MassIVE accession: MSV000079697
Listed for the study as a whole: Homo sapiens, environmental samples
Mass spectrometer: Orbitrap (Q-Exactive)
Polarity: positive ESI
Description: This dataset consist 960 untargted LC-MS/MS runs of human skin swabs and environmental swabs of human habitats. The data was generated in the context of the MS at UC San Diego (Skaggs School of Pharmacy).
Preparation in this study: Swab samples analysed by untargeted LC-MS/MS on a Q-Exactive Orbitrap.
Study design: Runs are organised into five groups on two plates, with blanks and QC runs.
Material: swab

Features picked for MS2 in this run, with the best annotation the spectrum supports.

Spectrum(title=1, charge_state="1+", precursor=539.1758, rt_s=155, mz=[181.0495,219.1014,197.0808,182.0529,199.0599,151.0389,325.0915,125.0598,155.0702,179.0703,140.0468], int=[100,16,12,11,7,6,5,4,4,4,4], label=["C9H9O4+","C13H15O3+","C10H13O4+","","C9H11O5+","C8H7O3+","C15H17O8+","C7H9O2+","C8H11O3+","",""])
Ion C25H31O13+, likely [M+H]+ of C25H30O13; structure open. Class: Tannins. Estimated probability 0.99.
Possible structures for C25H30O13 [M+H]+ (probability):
- COc1cc(C(=O)CCO)ccc1OC1OC(COC(=O)c2cc(OC)c(O)c(OC)c2)C(O)C(O)C1O (in silico), p=0.09
- COc1cc(C(=O)CCOC2OC(COC(=O)c3cc(OC)c(O)c(OC)c3)C(O)C(O)C2O)ccc1O (in silico), p=0.03
- other, p=0.88

Spectrum(title=2, charge_state="1+", precursor=652.4116, rt_s=155, mz=[89.0602,133.0860,177.1121,87.0446,181.0492,635.3832,131.0703,90.0635,134.0892,221.1383,175.0961], int=[100,69,21,14,6,5,5,5,4,4,3], label=["C4H9O2+","C6H13O3+","C8H17O4+","C4H7O2+","","","C6H11O3+","","","C10H21O5+","C8H15O4+"])
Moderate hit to HO-PEG14-OH, OCCOCCOCCOCCOCCOCCOCCOCCOCCOCCOCCOCCOCCOCCO; C28H58O15 as [M+NH4]+. The formula is firmer than the structure.

Spectrum(title=3, charge_state="1+", precursor=199.0601, rt_s=156, mz=[140.0467,155.0701,95.0496,123.0442,141.0500,181.0494,139.1117], int=[100,25,21,17,10,6,4], label=["C7H8O3+•","C8H11O3+ loss of CO2","C6H7O+","C7H7O2+ loss of C2H4O3","","C9H9O4+ loss of H2O",""])
[M+H]+ of Syringic acid (C9H10O5); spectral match. COc1cc(C(=O)O)cc(OC)c1O

Spectrum(title=4, charge_state="1+", precursor=511.1805, rt_s=157, mz=[181.0495,267.1564,182.0529,199.0598,259.0959,155.0703], int=[100,15,11,4,3,3], label=["C9H9O4+","","","","",""])
Composition C24H31O12+; not identified further. Class: Tannins. Estimated probability 0.96.

Spectrum(title=5, charge_state="1+", precursor=227.1278, rt_s=160, mz=[227.1276,125.0962,97.1016,189.1120,109.1015,107.0858,151.1117,209.1536,123.0806,81.0704,99.0444,93.0704,135.0805,79.0548,171.1014,133.1012,83.0861,101.0601], int=[100,49,28,26,23,15,12,11,10,10,10,8,7,7,7,7,7,7], label=["precursor","","C7H13+","C9H17O4+ loss of C3H2","C8H13+","C8H11+","C10H15O+ loss of C2H4O3","","","C6H9+","C5H7O2+","C7H9+","C9H11O+ loss of C3H8O3","C6H7+","C9H15O3+ loss of C3H4O","C10H13+ loss of C2H6O4","C6H11+","C5H9O2+"])
Composition C12H19O4+; not identified further. Estimated probability 1.00.

Spectrum(title=6, charge_state="1+", precursor=405.1906, rt_s=161, mz=[167.0702,193.0859,163.0753,405.1890,168.0737,161.0596,181.0858,389.1943,131.0491,151.0753,179.0702,99.0445,95.0495,107.0494,109.0652,349.1612,137.0598,125.0961], int=[100,26,19,17,12,11,8,8,7,7,7,6,5,5,5,5,5,5], label=["C9H11O3+","C11H13O3+","C10H11O2+","precursor","","C10H9O2+","C10H13O3+","","C9H7O+","C9H11O2+","C10H11O3+","C5H7O2+","C6H7O+","C7H7O+","C7H9O+","","C8H9O2+",""])
Composition C22H29O7+; not identified further. Estimated probability 1.00.

Spectrum(title=7, charge_state="1+", precursor=205.0860, rt_s=161, mz=[145.0647,173.0596,117.0700,205.0857,190.0622,115.0544,146.0681,149.0960,174.0629,155.0602,161.0595,163.1115,118.0733,147.0803,191.0658,163.0755,145.1010,147.1167], int=[100,85,41,23,21,14,13,13,13,12,6,5,4,3,3,3,3,3], label=["C10H9O+ loss of C2H4O2","C11H9O2+ loss of CH4O","C9H9+ loss of C3H4O3","precursor","C11H10O3+•","C9H7+ loss of C3H6O3","","","","","C10H9O2+ loss of C2H4O","","","C10H11O+ loss of C2H2O2","","","",""])
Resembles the [M+H-H2O]+ spectrum of Sinapyl alcohol (COc1cc(C=CCO)cc(OC)c1O, m/z 193.0859); the precursor differs by +C. (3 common, 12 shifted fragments) Ion formula C12H13O3+. Treat the relationship as a lead only.

Spectrum(title=8, charge_state="1+", precursor=265.1067, rt_s=162, mz=[173.0595,205.0856,217.0856,145.0646,190.0621,209.1168,203.0700,174.0628,206.0890,117.0699,218.0889,235.0959,249.1480,146.0679,191.0660,99.0443,167.1064,149.0958], int=[100,78,53,42,26,19,17,15,13,13,10,8,6,6,4,4,4,3], label=["C11H9O2+ loss of C3H8O3","C12H13O3+ loss of C2H4O2","C13H13O3+ loss of CH4O2","C10H9O+","C11H10O3+•","C12H17O3+ loss of C2O2","C12H11O3+ loss of C2H6O2","","","C9H9+","","C13H15O4+ loss of CH2O","","","","","",""])
Composition C14H17O5+; not identified further. Estimated probability 1.00.

Spectrum(title=9, charge_state="1+", precursor=837.3306, rt_s=163, mz=[205.0858,173.0596,167.0702,217.0858,330.1094,235.0961,190.0623,265.1068,206.0892,383.1485,145.0647,315.0858,331.1141,247.0962,401.1593,81.0340,187.0753,203.0702], int=[100,52,43,35,34,17,17,15,14,12,11,11,10,10,8,8,7,6], label=["C12H13O3+","C11H9O2+","C9H11O3+","C13H13O3+","C18H18O6+•","C13H15O4+","C11H10O3+•","C14H17O5+","","C22H23O6+","C10H9O+","C17H15O6+","","C14H15O4+","C22H25O7+","C5H5O+","C12H11O2+","C12H11O3+"])
Composition C44H53O16+; not identified further. Estimated probability 1.00.
Possible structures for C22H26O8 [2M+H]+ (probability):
- syringaresinol, COc1cc(C2OCC3C(c4cc(OC)c(O)c(OC)c4)OCC23)cc(OC)c1O, p=0.30
- other, p=0.70

Spectrum(title=10, charge_state="1+", precursor=209.1535, rt_s=164, mz=[109.1014,167.0701,135.1167,133.1011,137.0959,177.0544,107.0858,95.0859,175.1479,119.0856,149.0596,193.1585,151.1116,121.1012,99.0444,191.0700,123.0805,109.0650], int=[100,98,93,65,51,44,33,33,32,28,27,26,26,23,22,21,21,20], label=["C8H13+","","C10H15+ loss of C3H6O2","C10H13+ loss of C3H8O2","C9H13O+ loss of C4H8O","","C8H11+","C7H11+","","C9H11+ loss of C4H10O2","","","C10H15O+ loss of C3H6O","C9H13+ loss of C4H8O2","C5H7O2+","","","C7H9O+"])
Composition C13H21O2+; not identified further. Estimated probability 1.00.

Spectrum(title=11, charge_state="1+", precursor=179.0703, rt_s=164, mz=[147.0440,179.0702,161.0596,119.0494,133.0648,105.0702,148.0473,91.0547,123.0442,162.0630,95.0496,146.0361,121.1014,171.0651,133.1011,120.0526,137.0598], int=[100,68,60,30,21,14,12,11,9,9,6,5,4,4,4,3,3], label=["C9H7O2+ coumaroyl acylium","precursor","C10H9O2+ loss of H2O","C8H7O+ loss of C2H4O2","C9H9O+ loss of CH2O2","C8H9+ loss of C2H2O3","","C7H7+ benzyl/tropylium","C7H7O2+ from *c1ccc(O)c(OC)c1","","C6H7O+ loss of C4H4O2","","","","","","C8H9O2+ loss of C2H2O"])
[M+H]+, C10H10O3, COc1cc(C=CC=O)ccc1O, Coniferyl aldehyde [level 2]

Spectrum(title=12, charge_state="1+", precursor=193.1587, rt_s=165, mz=[135.1168,193.1586,119.0857,109.1015,175.1480,133.1012,107.0858,95.0860,161.0596,105.0702,137.0961,121.1013,135.0805,133.0649,123.0806,109.0651,93.0703,149.1324], int=[100,66,51,44,43,41,36,33,30,29,26,25,22,20,19,18,17,16], label=["C10H15+ loss of C3H6O","precursor","C9H11+ loss of C4H10O","C8H13+ loss of C5H8O","C13H19+ loss of H2O","C10H13+ loss of C3H8O","C8H11+ loss of C5H10O","C7H11+ loss of C6H10O","","C8H9+ loss of C5H12O","C9H13O+ loss of C4H8","C9H13+ loss of C4H8O","C9H11O+ loss of C4H10","","","C7H9O+ loss of C6H12","C7H9+","C11H17+ loss of C2H4O"])
Composition C13H21O+; not identified further. Estimated probability 1.00. May be an in-source fragment of 10.

Spectrum(title=13, charge_state="1+", precursor=175.1482, rt_s=166, mz=[175.1481,133.1012,119.0857,105.0703,131.0855,149.0596,147.1167,107.0858,91.0547,145.0285,121.0649,95.0861,117.0714,93.0714,81.0704,134.1064,159.1190,149.0981], int=[100,56,54,19,12,11,9,9,9,9,9,9,8,7,7,6,6,6], label=["precursor","C10H13+ loss of C3H6","C9H11+ loss of C4H8","C8H9+ loss of C5H10","C10H11+ loss of C3H8","","C11H15+ loss of C2H4","C8H11+ loss of C5H8","C7H7+ loss of C6H12","","","C7H11+ loss of C6H8","","","C6H9+ loss of C7H10","","",""])
Composition C13H19+; not identified further. Estimated probability 1.00.
Possible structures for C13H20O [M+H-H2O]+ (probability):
- 2,5,5-trimethyl-1,3,6,7-tetrahydronaphthalen-2-ol, CC1(O)CC=C2C(=CCCC2(C)C)C1, p=0.12
- CC1=CC2=CC(O)CC(C)(C)C2CC1 (in silico), p=0.03
- other, p=0.85

Spectrum(title=14, charge_state="1+", precursor=244.1905, rt_s=167, mz=[198.1851,199.1885,244.1905,142.1226,86.0969], int=[100,15,14,7,5], label=["C12H24NO+ loss of CH2O2","","precursor","C8H16NO+","C5H12N+"])
Ion C13H26NO3+, likely [M+H]+ of C13H25NO3; structure open. Class: Carboxylic acids and derivatives. Estimated probability 0.99.

Spectrum(title=15, charge_state="1+", precursor=302.1969, rt_s=168, mz=[267.1589,209.1170,249.1484,167.1065,97.0651,268.1621,249.1848,137.0596,163.1116,210.1205,231.1378,99.0444,191.1065,181.1221,123.0805,267.1945,155.1064,207.1377], int=[100,91,53,22,19,19,16,15,15,14,14,13,12,12,12,11,11,10], label=["C15H23O4+ loss of H2O + NH3","C12H17O3+ loss of C3H11NO2","C15H21O3+ loss of 2 H2O + NH3","C10H15O2+","C6H9O+","","","C8H9O2+","C11H15O+","","C15H19O2+ loss of H9NO3","C5H7O2+","C12H15O2+","C11H17O2+","","","C9H15O2+","C13H19O2+ loss of C2H9NO3"])
Ion C15H28NO5+, likely [M+NH4]+ of C15H24O5; structure open. Estimated probability 0.97.

Spectrum(title=16, charge_state="1+", precursor=171.1016, rt_s=168, mz=[97.1016,83.0861,125.0962,107.0858,79.0548,81.0704,98.1048,93.0703,83.0497,84.0893,126.0995,130.1227,135.0804,111.0807,155.1065], int=[100,54,33,24,17,17,10,6,6,4,4,4,4,3,3], label=["C7H13+ loss of C2H2O3","C6H11+ loss of C3H4O3","","C8H11+ loss of CH2O2 + H2O","C6H7+ loss of C3H8O3","C6H9+ loss of C3H6O3","","C7H9+ loss of C2H6O3","C5H7O+ loss of C4H8O2","","","","","",""])
Composition C9H15O3+; not identified further. Estimated probability 1.00.

Spectrum(title=17, charge_state="1+", precursor=189.1123, rt_s=169, mz=[125.0962,97.1016,189.1119,83.0861,107.0858,133.1012,126.0995,135.0804,98.1049,81.0704,131.0856,173.1324,79.0548,171.1014,105.0702,93.0703,145.1011,143.1066], int=[100,94,44,29,26,23,11,9,9,9,8,7,7,7,7,6,6,6], label=["","C7H13+ loss of C2H4O4","precursor","C6H11+","C8H11+ loss of CH6O4","","","C9H11O+ loss of 3 H2O","","C6H9+","","","C6H7+","C9H15O3+ loss of H2O","C8H9+ loss of CH8O4","C7H9+ loss of C2H8O4","","C8H15O2+ loss of CH2O2"])
Ion C9H17O4+, likely [M+H]+ of C9H16O4; structure open. Estimated probability 0.94.
Possible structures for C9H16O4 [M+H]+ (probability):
- Azelaic acid, O=C(O)CCCCCCCC(=O)O, p=0.49
- 3-ethylheptanedioic acid, CCC(CCCC(=O)O)CC(=O)O, p=0.03
- 3,4-dimethylheptanedioic acid, CC(CCC(=O)O)C(C)CC(=O)O, p=0.03
- other, p=0.45

Spectrum(title=18, charge_state="1+", precursor=281.1537, rt_s=171, mz=[107.0494,133.0648,187.1116,147.0803,161.0960,108.0527,99.0444,281.1538,121.0649,134.0681,188.1150,148.0837,145.0647,165.0907], int=[100,60,36,33,16,9,8,8,7,6,6,5,4,4], label=["C7H7O+","C9H9O+","C13H15O+ loss of C6H6O","C10H11O+","C11H13O+","","C5H7O2+","precursor","C8H9O+","","","","C10H9O+",""])
Composition C19H21O2+; not identified further. Estimated probability 0.98.

Spectrum(title=19, charge_state="1+", precursor=661.2120, rt_s=171, mz=[181.0495,177.0546,151.0390,182.0529,301.1066,199.0600,149.0597,325.0916,273.1117,178.0580,155.0702], int=[100,35,15,11,10,7,6,6,5,5,4], label=["C9H9O4+","C10H9O3+","C8H7O3+","","C17H17O5+","C9H11O5+","C9H9O2+","C15H17O8+","C16H17O4+","",""])
Composition C32H37O15+; not identified further. Estimated probability 0.98.

Spectrum(title=20, charge_state="1+", precursor=207.1381, rt_s=172, mz=[149.0960,207.1380,165.1296,149.0597,121.0650,121.1013,99.0445,123.0806,93.0703,133.1012,145.1011,107.0858,177.0546,81.0704,119.0857,163.1116,109.0650,81.0340], int=[100,75,60,53,53,52,50,46,45,44,44,43,39,38,38,38,35,34], label=["C10H13O+ loss of C3H6O","precursor","","C9H9O2+ loss of C4H10","C8H9O+ loss of C5H10O","C9H13+ loss of C4H6O2","C5H7O2+","","C7H9+","C10H13+ loss of C3H6O2","C11H13+ loss of C2H6O2","C8H11+","","C6H9+","C9H11+ loss of C4H8O2","C11H15O+ loss of C2H4O","C7H9O+ loss of C6H10O","C5H5O+"])
Ion C13H19O2+, likely [M+H]+ of C13H18O2; structure open. Estimated probability 0.92.

Spectrum(title=21, charge_state="1+", precursor=839.2609, rt_s=175, mz=[181.0495,151.0390,107.0495,133.0648,275.0910,182.0529,169.0494,185.0808,137.0599,81.0341,199.0600,152.0424,295.0809,325.0927,297.1479,313.0912], int=[100,60,23,15,11,9,8,6,6,5,5,5,4,4,4,3], label=["C9H9O4+","C8H7O3+","C7H7O+","C9H9O+","C15H15O5+","","C8H9O4+","C9H13O4+","C8H9O2+","C5H5O+","C9H11O5+","","C14H15O7+","","",""])
Composition C38H47O21+; not identified further. Estimated probability 0.94.

Spectrum(title=22, charge_state="1+", precursor=494.2374, rt_s=175, mz=[107.0494,133.0648,297.1482,191.1065,177.0909,149.0596,108.0527,134.0681,315.1585,298.1517,165.0909], int=[100,66,20,14,12,8,8,7,5,5,5], label=["C7H7O+","C9H9O+","C19H21O3+","C12H15O2+","C11H13O2+","C9H9O2+","","","C19H23O4+","","C10H13O2+"])
[M+NH4]+, C25H32O9, O=C(CCc1ccc(O)cc1)CC(CCc1ccc(O)cc1)OC1OC(CO)C(O)C(O)C1O, 1,7-bis(4-hydroxyphenyl)-5-[(2R,3R,4S,5S,6R)-3,4,5-trihydroxy-6-(hydroxymethyl)oxan-2-yl]oxyheptan-3-one [level 2] Stereochemistry is not determined.

Spectrum(title=23, charge_state="1+", precursor=327.1584, rt_s=177, mz=[137.0597,163.0752,133.0648,151.0753,131.0492,295.1326,327.1578,135.0804,164.0786,138.0630,145.0647,121.0649,125.0961,263.1064,107.0858,109.0650,105.0702,99.0444], int=[100,75,40,16,16,13,10,10,10,10,7,6,6,6,6,6,5,5], label=["C8H9O2+","C10H11O2+","C9H9O+","C9H11O2+","C9H7O+","C19H19O3+ loss of CH4O","precursor","C9H11O+","","","C10H9O+","C8H9O+","","C18H15O2+ loss of C2H8O2","C8H11+","C7H9O+","C8H9+","C5H7O2+"])
Composition C20H23O4+; not identified further. Estimated probability 1.00.
Possible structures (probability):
- Secoisolariciresinol, COc1cc(CC(CO)C(CO)Cc2ccc(O)c(OC)c2)ccc1O as [M+H-2H2O]+, p=0.30
- COc1ccc2c(c1)CC(C1COc3ccc(OC)cc3C1)CO2 as [M+H]+, p=0.03
- other, p=0.67

Spectrum(title=24, charge_state="1+", precursor=256.1542, rt_s=177, mz=[95.0860,181.1222,241.1435,179.1064,121.1014,99.0455,141.0909,101.0601,119.0872,221.1172,129.0563,137.0979,149.0599,111.0808,107.0507,239.1276,123.0806,81.0705], int=[100,55,52,47,47,44,44,43,39,37,36,35,35,33,31,31,30,29], label=["C7H11+","C11H17O2+ loss of C2H5NO2","","C11H15O2+ loss of C2H7NO2","C9H13+","","C8H13O2+","C5H9O2+","","C13H17O3+ loss of H2O + NH3","","","","C7H11O+","","C13H19O4+ loss of NH3","","C6H9+"])
Composition C13H22NO4+; not identified further. Estimated probability 0.99.

Spectrum(title=25, charge_state="1+", precursor=276.1710, rt_s=179, mz=[232.1807,95.0608,233.1839,150.1277,138.1277,276.1706,162.1025,94.0656,188.1431,125.0599,99.0444,109.1015,123.0806,107.0495], int=[100,37,19,16,13,7,6,6,5,5,4,4,3,3], label=["C14H22N3+ loss of CO2","C5H7N2+","","C10H16N+","C9H16N+","precursor","C9H12N3+","C6H8N+","C13H18N+ loss of C2H4N2O2","C7H9O2+","","","",""])
Composition C15H22N3O2+; not identified further. Estimated probability 0.95.
Possible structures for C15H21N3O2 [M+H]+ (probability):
- CCCCCc1cccn1C(Cc1cnc[nH]1)C(=O)O (in silico), p=0.12
- other, p=0.88

Spectrum(title=26, charge_state="1+", precursor=515.2489, rt_s=180, mz=[191.1430,133.1012,137.0961,127.0391,107.0859,192.1463,151.0390,89.0602,209.1535,103.0394,145.0496,85.0290,134.1046,163.0601,149.1324,121.1014,173.1325,135.0804], int=[100,89,40,21,19,17,17,17,15,13,13,11,10,10,10,8,8,7], label=["C13H19O+","C10H13+","C9H13O+","","C8H11+","","","","C13H21O2+","","C6H9O4+","C4H5O2+","","","C11H17+","C9H13+","C13H17+","C9H11O+"])
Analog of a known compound (CC1=C(C=CC(C)OC2OC(CO)C(O)C(O)C2OC2OCC(O)(CO)C2O)C(C)(C)CC(=O)C1); mass difference +12.0000, +C. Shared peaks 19, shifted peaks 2. That gives C25H38O11 ([M+H]+). The formula is firmer than the structure.

Spectrum(title=27, charge_state="1+", precursor=327.2162, rt_s=180, mz=[107.0859,125.0962,137.0597,93.0703,163.0752,109.0651,99.0444,95.0496,83.0497,105.0702,85.0653,133.1012,81.0704,123.0806,133.0648,143.1067,95.0860,163.1116], int=[100,99,82,72,65,64,60,40,35,34,34,33,32,32,31,31,29,27], label=["C8H11+","","C8H9O2+","C7H9+","C10H11O2+","C7H9O+","C5H7O2+","C6H7O+","C5H7O+","C8H9+","C5H9O+","C10H13+","C6H9+","","C9H9O+","C8H15O2+","C7H11+","C11H15O+"])
Ion C18H31O5+, likely [M+H]+ of C18H30O5; structure open. Estimated probability 0.95.

Spectrum(title=28, charge_state="1+", precursor=607.2389, rt_s=180, mz=[181.0495,265.1432,182.0530,199.0601,325.0916,266.1466,193.0859,155.0703], int=[100,23,10,6,6,5,5,4], label=["C9H9O4+","C15H21O4+","","C9H11O5+","C15H17O8+","","C11H13O3+","C8H11O3+"])
Composition C30H39O13+; not identified further. Estimated probability 0.98.

Spectrum(title=29, charge_state="1+", precursor=242.1385, rt_s=181, mz=[196.1332,242.1385,168.1382,197.1366,207.1378,182.1540,225.1474,95.0860,125.0962,130.0500,123.1169,84.0450,111.0808,123.0806,81.0705,200.1645,143.1067], int=[100,23,22,14,7,7,6,6,5,5,5,5,4,4,4,3,3], label=["C11H18NO2+ loss of CH2O2","precursor","C10H18NO+ loss of C2H2O3","","","","","C7H11+","","C5H8NO3+","C9H15+","C4H6NO+","","","","",""])
Ion C12H20NO4+, likely [M+H]+ of C12H19NO4; structure open. Estimated probability 0.80.
Possible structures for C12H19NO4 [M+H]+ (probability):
- CCC(C)(C)C(=O)C(=O)N1CCCC1C(=O)O, p=0.07
- CCCCCCC(=O)N1C(=O)CCC1C(=O)O (in silico), p=0.04
- other, p=0.89
